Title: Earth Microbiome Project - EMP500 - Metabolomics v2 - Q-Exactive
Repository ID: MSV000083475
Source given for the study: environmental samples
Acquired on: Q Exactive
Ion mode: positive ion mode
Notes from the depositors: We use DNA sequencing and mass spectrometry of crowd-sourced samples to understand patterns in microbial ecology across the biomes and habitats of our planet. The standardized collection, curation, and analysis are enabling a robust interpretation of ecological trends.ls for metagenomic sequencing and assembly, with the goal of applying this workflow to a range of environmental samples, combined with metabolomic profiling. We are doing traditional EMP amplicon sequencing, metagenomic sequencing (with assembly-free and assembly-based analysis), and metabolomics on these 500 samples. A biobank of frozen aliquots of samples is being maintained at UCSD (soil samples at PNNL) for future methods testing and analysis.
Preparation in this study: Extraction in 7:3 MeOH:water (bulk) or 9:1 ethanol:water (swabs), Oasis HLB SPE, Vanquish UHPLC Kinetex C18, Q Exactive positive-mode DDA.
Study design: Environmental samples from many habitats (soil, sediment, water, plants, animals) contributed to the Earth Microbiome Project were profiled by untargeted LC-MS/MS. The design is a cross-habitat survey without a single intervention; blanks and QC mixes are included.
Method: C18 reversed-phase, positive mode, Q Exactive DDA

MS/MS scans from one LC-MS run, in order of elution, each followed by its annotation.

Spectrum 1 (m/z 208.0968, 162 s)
>70% at m/z 120.081 [C8H10N+ (C3H4O3 lost)].
10-30% at m/z 166.086 [C9H12NO2+ (C2H2O lost)]	91.054 [C7H7+]	90.055 [C3H8NO2+].
<10% at m/z 162.090	190.131	162.136	150.099	164.034 [C8H6NO3+ (C3H8 lost)].
-> Likely formula C11H13NO3 ([M+H]+, ion C11H14NO3+). (p = 0.97).
Possible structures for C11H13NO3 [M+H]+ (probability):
  N-acetylphenylalanine, CC(=O)NC(Cc1ccccc1)C(=O)O 0.25
  other 0.75

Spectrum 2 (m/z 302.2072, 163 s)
>70% at m/z 86.097 [C5H12N+].
10-30% at m/z 143.118 [C7H15N2O+]	171.113 [C8H15N2O2+]	189.123 [C8H17N2O3+]	132.102 [C6H14NO2+].
<10% at m/z 142.123 [C8H16NO+].
-> Likely formula C14H27N3O4 ([M+H]+, ion C14H28N3O4+). (p = 0.98).
Possible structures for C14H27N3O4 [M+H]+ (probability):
  Gly-Ile-Ile, CCC(C)C(NC(=O)C(NC(=O)CN)C(C)CC)C(=O)O 0.17
  Gly-Leu-Ile, CCC(C)C(NC(=O)C(CC(C)C)NC(=O)CN)C(=O)O 0.05
  Gly-Ile-Leu, CCC(C)C(NC(=O)CN)C(=O)NC(CC(C)C)C(=O)O 0.04
  other 0.74

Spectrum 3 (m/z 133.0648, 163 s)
>70% at m/z 133.065 [C9H9O+ (precursor)]	105.070 [C8H9+ (CO lost)].
10-30% at m/z 118.041 [C8H6O+•]	91.054 [C7H7+ (C2H2O lost)]	79.054 [C6H7+ (C3H2O lost)]	103.054 [C8H7+ (CH2O lost)].
<10% at m/z 131.086	95.049 [C6H7O+ (C3H2 lost)]	115.054 [C9H7+ (H2O lost)].
-> The ion is C9H9O+. Possibly formed in the source. (p = 1.00)

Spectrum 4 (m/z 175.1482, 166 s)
>70% at m/z 175.148 [C13H19+ (precursor)].
30-70% at m/z 119.086 [C9H11+ (C4H8 lost)].
10-30% at m/z 133.101	105.070 [C8H9+ (C5H10 lost)].
<10% at m/z 91.054 [C7H7+ (C6H12 lost)]	147.117	81.070 [C6H9+ (C7H10 lost)]	95.086 [C7H11+ (C6H8 lost)]	107.086 [C8H11+ (C5H8 lost)]	93.070 [C7H9+ (C6H10 lost)]	69.070 [C5H9+]	157.101	131.085 [C10H11+ (C3H8 lost)]	117.070 [C9H9+ (C4H10 lost)].
-> The ion is C13H19+. (p = 1.00)

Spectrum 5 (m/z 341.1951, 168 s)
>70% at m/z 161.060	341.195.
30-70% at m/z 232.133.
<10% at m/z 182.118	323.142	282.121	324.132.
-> Unassigned.

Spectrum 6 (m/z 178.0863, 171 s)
>70% at m/z 161.060 [C10H9O2+ (NH3 lost)].
10-30% at m/z 178.086 [C10H12NO2+ (precursor)]	132.081 [C9H10N+ (CH2O2 lost)]	133.065 [C9H9O+ (CH3NO lost)]	160.076 [C10H10NO+ (H2O lost)].
<10% at m/z 135.080 [C9H11O+ (HNCO lost)]	150.091 [C9H12NO+ (CO lost)].
-> The ion is C10H12NO2+. (p = 0.99)

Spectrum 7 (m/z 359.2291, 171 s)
>70% at m/z 72.081 [C4H10N+]	186.124 [C8H16N3O2+].
30-70% at m/z 214.119 [C9H16N3O3+]	232.097.
10-30% at m/z 169.097 [C8H13N2O2+]	86.097 [C5H12N+]	141.102 [C7H13N2O+]	146.117 [C7H16NO2+]	127.086 [C6H11N2O+].
<10% at m/z 200.140 [C9H18N3O2+]	58.066 [C3H8N+]	226.108 [C11H16NO4+]	341.188	243.135 [C11H19N2O4+]	197.092 [C9H13N2O3+]	87.055 [C3H7N2O+]	260.161 [C11H22N3O4+ (C5H9NO lost)]	70.065 [C4H8N+].
-> Likely formula C16H30N4O5 ([M+H]+, ion C16H31N4O5+). (p = 0.98).
Possible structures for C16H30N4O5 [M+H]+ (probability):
  COC(=O)C(CC(C)C)NC(=O)C(CC(N)=O)NC(=O)C(N)C(C)C (in silico) 0.06
  CCC(C)C(NC(=O)C(CC(N)=O)NC(=O)C(N)C(C)C)C(=O)OC (in silico) 0.05
  other 0.89

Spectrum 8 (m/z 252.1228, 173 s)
>70% at m/z 122.096 [C8H12N+]	105.070 [C8H9+]	206.117 [C12H16NO2+ (CH2O2 lost)].
10-30% at m/z 85.029 [C4H5O2+]	252.123 [C13H18NO4+ (precursor)].
<10% at m/z 188.106	234.155.
-> Likely formula C13H17NO4 ([M+H]+, ion C13H18NO4+). (p = 0.97).
Possible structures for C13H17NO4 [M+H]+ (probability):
  O=C(CCC(O)C(=O)O)NCCc1ccccc1 (in silico) 0.15
  other 0.85

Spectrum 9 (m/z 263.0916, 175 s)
>70% at m/z 263.091 [C14H15O5+ (precursor)].
30-70% at m/z 205.086 [C12H13O3+ (C2H2O2 lost)]	165.055 [C9H9O3+ (C5H6O2 lost)].
10-30% at m/z 177.091 [C11H13O2+ (C3H2O3 lost)].
<10% at m/z 190.062	174.067.
-> The ion is C14H15O5+. (p = 0.99)

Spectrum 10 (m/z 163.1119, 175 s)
>70% at m/z 163.112 [C11H15O+ (precursor)].
30-70% at m/z 107.086 [C8H11+ (C3H4O lost)].
10-30% at m/z 145.101 [C11H13+ (H2O lost)]	93.070 [C7H9+ (C4H6O lost)]	121.101	135.117	135.080 [C9H11O+ (C2H4 lost)]	117.070 [C9H9+ (C2H6O lost)]	79.054 [C6H7+ (C5H8O lost)]	119.085 [C9H11+ (C2H4O lost)]	105.070 [C8H9+ (C3H6O lost)]	121.065 [C8H9O+ (C3H6 lost)].
<10% at m/z 91.054 [C7H7+ (C4H8O lost)]	107.049 [C7H7O+ (C4H8 lost)]	81.070 [C6H9+ (C5H6O lost)]	69.034 [C4H5O+ (C7H10 lost)]	135.044	95.086 [C7H11+ (C4H4O lost)].
-> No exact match. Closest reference: Dihydrojasmonic Acid, CCCCCC1C(=O)CCC1CC(=O)O ([M+H-2H2O]+ 177.1274), shifted by -14.0157 (-CH2). That gives C11H15O+. The scaffold is a hypothesis.

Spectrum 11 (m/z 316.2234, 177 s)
>70% at m/z 143.118 [C7H15N2O+]	146.118 [C7H16NO2+]	72.081 [C4H10N+].
30-70% at m/z 86.097 [C5H12N+]	171.113 [C8H15N2O2+].
10-30% at m/z 217.155 [C10H21N2O3+ (C5H9NO lost)].
<10% at m/z 270.113	157.132.
-> Likely formula C15H29N3O4 ([M+H]+, ion C15H30N3O4+). (p = 0.96)

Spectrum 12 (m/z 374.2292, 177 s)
>70% at m/z 146.118 [C7H16NO2+]	86.097 [C5H12N+].
30-70% at m/z 201.123 [C9H17N2O3+]	183.113 [C9H15N2O2+]	72.081 [C4H10N+].
10-30% at m/z 102.055 [C4H8NO2+]	229.118 [C10H17N2O4+]	211.108 [C10H15N2O3+]	243.134 [C11H19N2O4+].
<10% at m/z 215.139 [C10H19N2O3+]	84.045 [C4H6NO+]	156.102 [C8H14NO2+]	138.091 [C8H12NO+]	132.102 [C6H14NO2+].
-> Likely formula C17H31N3O6 ([M+H]+, ion C17H32N3O6+). (p = 1.00)

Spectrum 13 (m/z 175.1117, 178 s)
>70% at m/z 175.112 [C12H15O+ (precursor)].
10-30% at m/z 119.086 [C9H11+ (C3H4O lost)]	160.088 [C11H12O+•]	147.117	105.070 [C8H9+ (C4H6O lost)]	133.101.
<10% at m/z 157.101 [C12H13+ (H2O lost)]	161.060	91.054 [C7H7+ (C5H8O lost)]	133.065 [C9H9O+ (C3H6 lost)]	81.070 [C6H9+ (C6H6O lost)]	147.081 [C10H11O+ (C2H4 lost)]	131.085 [C10H11+ (C2H4O lost)]	142.078 [C11H10+•]	129.070 [C10H9+ (C2H6O lost)]	95.086 [C7H11+ (C5H4O lost)]	107.086 [C8H11+ (C4H4O lost)]	135.080 [C9H11O+ (C3H4 lost)].
-> The ion is C12H15O+. (p = 1.00)

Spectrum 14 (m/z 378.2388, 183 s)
>70% at m/z 86.097 [C5H12N+]	185.165 [C10H21N2O+].
30-70% at m/z 72.081 [C4H10N+].
10-30% at m/z 213.160 [C11H21N2O2+]	360.212	120.081 [C8H10N+].
<10% at m/z 161.060 [C10H9O2+]	162.063	166.086 [C9H12NO2+]	265.155 [C14H21N2O3+].
-> Likely formula C20H31N3O4 ([M+H]+, ion C20H32N3O4+). Class: Polypeptides. (p = 0.99).
Possible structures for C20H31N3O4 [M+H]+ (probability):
  Ile-Val-Phe, CCC(C)C(N)C(=O)NC(C(=O)NC(Cc1ccccc1)C(=O)O)C(C)C 0.44
  Leu-Val-Phe, CC(C)CC(N)C(=O)NC(C(=O)NC(Cc1ccccc1)C(=O)O)C(C)C 0.04
  Val-Ile-Phe, CCC(C)C(NC(=O)C(N)C(C)C)C(=O)NC(Cc1ccccc1)C(=O)O 0.03
  other 0.49

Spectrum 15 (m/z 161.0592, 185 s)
>70% at m/z 133.065 [C9H9O+ (CO lost)]	161.060 [C10H9O2+ (precursor)].
10-30% at m/z 118.041 [C8H6O+•].
<10% at m/z 105.070 [C8H9+ (C2O2 lost)]	103.054 [C8H7+ (C2H2O2 lost)]	79.054 [C6H7+ (C4H2O2 lost)].
-> The ion is C10H9O2+. (p = 0.99)

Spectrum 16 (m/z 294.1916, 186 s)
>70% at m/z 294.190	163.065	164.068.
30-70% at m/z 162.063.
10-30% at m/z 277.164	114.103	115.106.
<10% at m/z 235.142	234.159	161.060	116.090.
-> Unknown.

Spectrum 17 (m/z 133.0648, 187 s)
>70% at m/z 133.065 [C9H9O+ (precursor)].
10-30% at m/z 118.041 [C8H6O+•]	105.070 [C8H9+ (CO lost)]	79.054 [C6H7+ (C3H2O lost)]	103.054 [C8H7+ (CH2O lost)].
<10% at m/z 91.054 [C7H7+ (C2H2O lost)]	95.049 [C6H7O+ (C3H2 lost)]	90.046 [C7H6+•]	66.047	131.086	105.045	115.054 [C9H7+ (H2O lost)]	89.039 [C7H5+ (C2H4O lost)].
-> The ion is C9H9O+. Possibly formed in the source. (p = 1.00)

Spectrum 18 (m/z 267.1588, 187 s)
>70% at m/z 267.159 [C15H23O4+ (precursor)].
30-70% at m/z 249.149 [C15H21O3+ (H2O lost)]	123.117	203.143 [C14H19O+ (CH2O2 + H2O lost)]	95.086 [C7H11+]	107.086 [C8H11+]	133.101	231.138 [C15H19O2+ (2 H2O lost)]	81.070 [C6H9+]	119.086 [C9H11+]	181.086 [C10H13O3+ (C5H10O lost)]	123.080 [C8H11O+]	135.080 [C9H11O+]	93.070 [C7H9+].
10-30% at m/z 109.101 [C8H13+]	105.070 [C8H9+]	189.127 [C13H17O+ (C2H6O3 lost)]	121.101.
-> The ion is C15H23O4+. (p = 1.00)

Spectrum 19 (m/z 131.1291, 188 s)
>70% at m/z 72.081 [C4H10N+ (piece *CCCCN)].
30-70% at m/z 60.056.
10-30% at m/z 114.103 [C5H12N3+ (NH3 lost)]	131.129 [C5H15N4+ (precursor)].
<10% at m/z 91.054	97.076.
-> Agmatine, N=C(N)NCCCCN; C5H14N4, [M+H]+. No standard was run. (p = 0.95).
Possible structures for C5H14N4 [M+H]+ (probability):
  Agmatine, N=C(N)NCCCCN 0.95
  other 0.05

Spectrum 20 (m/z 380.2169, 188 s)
>70% at m/z 120.081 [C8H10N+].
30-70% at m/z 221.128 [C12H17N2O2+]	176.107 [C11H14NO+]	180.102 [C10H14NO2+]	72.081 [C4H10N+].
10-30% at m/z 173.129 [C8H17N2O2+]	249.124	74.060 [C3H8NO+]	233.149 [C10H21N2O4+]	380.213	86.097 [C5H12N+]	152.057	128.107 [C7H14NO+]	201.124 [C9H17N2O3+]	70.065 [C4H8N+]	132.102 [C6H14NO2+].
<10% at m/z 362.199	136.076 [C8H10NO+].
-> Likely formula C19H29N3O5 ([M+H]+, ion C19H30N3O5+). (p = 0.96)

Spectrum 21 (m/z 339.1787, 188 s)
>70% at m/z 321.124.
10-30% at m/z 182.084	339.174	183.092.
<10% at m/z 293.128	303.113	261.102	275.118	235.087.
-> No confident match or formula.

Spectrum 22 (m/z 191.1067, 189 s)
>70% at m/z 191.107 [C12H15O2+ (precursor)]	135.080 [C9H11O+ (C3H4O lost)].
30-70% at m/z 145.101 [C11H13+ (CH2O2 lost)]	173.096 [C12H13O+ (H2O lost)].
10-30% at m/z 107.086 [C8H11+ (C4H4O2 lost)]	131.086 [C10H11+ (C2H4O2 lost)]	135.117	121.101	173.132	163.112 [C11H15O+ (CO lost)]	95.086 [C7H11+ (C5H4O2 lost)]	149.096 [C10H13O+ (C2H2O lost)]	133.101	93.070 [C7H9+ (C5H6O2 lost)]	105.070 [C8H9+ (C4H6O2 lost)]	109.101 [C8H13+ (C4H2O2 lost)]	149.133	121.065 [C8H9O+ (C4H6O lost)].
-> The ion is C12H15O2+. (p = 1.00)

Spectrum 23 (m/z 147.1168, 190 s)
>70% at m/z 147.117	119.086 [C9H11+ (C2H4 lost)].
30-70% at m/z 105.070 [C8H9+ (C3H6 lost)].
10-30% at m/z 91.054 [C7H7+ (C4H8 lost)].
<10% at m/z 55.055 [C4H7+ (C7H8 lost)]	145.101.
-> The ion is C11H15+. (p = 1.00)

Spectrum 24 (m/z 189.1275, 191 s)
>70% at m/z 189.127 [C13H17O+ (precursor)].
30-70% at m/z 131.086 [C10H11+ (C3H6O lost)].
10-30% at m/z 147.117	119.086 [C9H11+ (C4H6O lost)]	171.117 [C13H15+ (H2O lost)]	105.070 [C8H9+ (C5H8O lost)]	145.101 [C11H13+ (C2H4O lost)]	133.101	161.133 [C12H17+ (CO lost)]	147.080 [C10H11O+ (C3H6 lost)]	143.086 [C11H11+ (C2H6O lost)]	161.096 [C11H13O+ (C2H4 lost)].
<10% at m/z 81.070 [C6H9+]	91.054 [C7H7+ (C6H10O lost)]	174.104 [C12H14O+•]	93.070 [C7H9+ (C6H8O lost)]	156.093 [C12H12+•]	107.086 [C8H11+ (C5H6O lost)].
-> The ion is C13H17O+. (p = 1.00)

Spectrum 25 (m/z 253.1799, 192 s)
>70% at m/z 235.169 [C15H23O2+ (H2O lost)]	177.127 [C12H17O+ (C3H8O2 lost)].
30-70% at m/z 111.080 [C7H11O+].
10-30% at m/z 81.070 [C6H9+]	253.180 [C15H25O3+ (precursor)]	107.086 [C8H11+]	161.133 [C12H17+ (C3H8O3 lost)]	121.101	133.101	217.159 [C15H21O+ (2 H2O lost)]	119.086 [C9H11+]	147.117	165.091 [C10H13O2+ (C5H12O lost)]	189.127 [C13H17O+ (C2H8O2 lost)]	105.070 [C8H9+]	207.138 [C13H19O2+ (C2H6O lost)]	95.086 [C7H11+]	93.070 [C7H9+].
-> The ion is C15H25O3+. (p = 1.00)

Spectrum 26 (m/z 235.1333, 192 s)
>70% at m/z 177.127 [C12H17O+ (C2H2O2 lost)].
30-70% at m/z 217.159	133.101	119.086 [C9H11+]	235.134 [C14H19O3+ (precursor)]	107.086 [C8H11+]	149.096 [C10H13O+ (C4H6O2 lost)]	147.117	81.069 [C6H9+]	121.101	175.148	105.070 [C8H9+]	111.080 [C7H11O+]	189.164	95.086 [C7H11+]	93.069	189.127 [C13H17O+ (CH2O2 lost)]	175.112 [C12H15O+ (C2H4O2 lost)].
-> The ion is C14H19O3+. (p = 1.00)

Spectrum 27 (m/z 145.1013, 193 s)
>70% at m/z 145.101 [C11H13+ (precursor)].
10-30% at m/z 117.070 [C9H9+ (C2H4 lost)]	105.070 [C8H9+ (C3H4 lost)]	130.078 [C10H10+•].
<10% at m/z 122.019	99.044	91.054 [C7H7+ (C4H6 lost)]	143.086	115.054 [C9H7+ (C2H6 lost)]	121.966	71.050	129.070 [C10H9+ (CH4 lost)]	127.039	128.062	67.055 [C5H7+ (C6H6 lost)]	85.029	81.070 [C6H9+ (C5H4 lost)]	103.054 [C8H7+ (C3H6 lost)].
-> Best ion formula, uncertain: C11H13+. (p = 0.74)

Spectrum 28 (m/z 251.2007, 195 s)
>70% at m/z 95.086 [C7H11+]	109.101 [C8H13+]	81.070 [C6H9+].
30-70% at m/z 233.154	121.101	107.086 [C8H11+]	251.201 [C16H27O2+ (precursor)]	145.101	123.117	93.070 [C7H9+]	133.101	173.133 [C13H17+ (C3H10O2 lost)]	135.117	149.096 [C10H13O+]	163.112 [C11H15O+ (C5H12O lost)]	105.070 [C8H9+]	119.086 [C9H11+]	205.159 [C14H21O+ (C2H6O lost)].
-> The ion is C16H27O2+. (p = 1.00)

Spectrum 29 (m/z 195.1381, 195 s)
>70% at m/z 137.096 [C9H13O+ (C3H6O lost)].
30-70% at m/z 135.117	177.127 [C12H17O+ (H2O lost)]	195.138 [C12H19O2+ (precursor)]	95.086 [C7H11+].
10-30% at m/z 107.086 [C8H11+ (C4H8O2 lost)]	159.117 [C12H15+ (2 H2O lost)]	135.080 [C9H11O+ (C3H8O lost)]	149.133 [C11H17+ (CH2O2 lost)]	93.070 [C7H9+]	121.101	109.101 [C8H13+ (C4H6O2 lost)]	81.070 [C6H9+]	119.086 [C9H11+ (C3H8O2 lost)]	83.049 [C5H7O+]	133.101.
<10% at m/z 69.034 [C4H5O+]	121.065 [C8H9O+ (C4H10O lost)].
-> The ion is C12H19O2+. (p = 1.00)
